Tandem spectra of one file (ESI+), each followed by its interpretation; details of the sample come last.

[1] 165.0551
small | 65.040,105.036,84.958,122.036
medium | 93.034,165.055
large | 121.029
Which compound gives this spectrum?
Level 4: C9H9O3+. Eluted at 5.2 min.
Assigned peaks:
65.040 C5H5+
93.034 C6H5O+
121.029 C7H5O2+
165.055 C9H9O3+ (precursor)

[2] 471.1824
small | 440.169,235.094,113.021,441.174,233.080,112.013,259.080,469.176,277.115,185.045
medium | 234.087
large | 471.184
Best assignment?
Likely formula C20H32O11 ([M+Na]+, ion C20H32NaO11+). Eluted at 2.9 min.
Possible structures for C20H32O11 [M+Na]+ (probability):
COc1cc(CCCO)cc(OC)c1OC(CO)COC1OC(CO)C(O)C(O)C1O (in silico) 0.16
COc1cc(OC(CO)COC2OC(CO)C(O)C(O)C2O)c(OC)cc1CCCO 0.08
none of these 0.76
Assigned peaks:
113.021 C3H6NaO3+
185.045 C8H9O5+
441.174 C19H30NaO10+
471.184 C20H32NaO11+ (precursor)

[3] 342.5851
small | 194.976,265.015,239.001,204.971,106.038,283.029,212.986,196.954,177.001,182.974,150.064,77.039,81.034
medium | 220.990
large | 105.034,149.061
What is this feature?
Unknown. Eluted at 6.0 min.

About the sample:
Sample origin: Homo sapiens
Instrument: maXis
Preparation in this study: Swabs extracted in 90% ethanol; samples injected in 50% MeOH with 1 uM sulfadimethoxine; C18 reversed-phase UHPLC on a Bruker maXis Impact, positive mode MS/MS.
Material: rectal swab
Treatment: before probiotic supplement
Clinical group: pregnant
Method: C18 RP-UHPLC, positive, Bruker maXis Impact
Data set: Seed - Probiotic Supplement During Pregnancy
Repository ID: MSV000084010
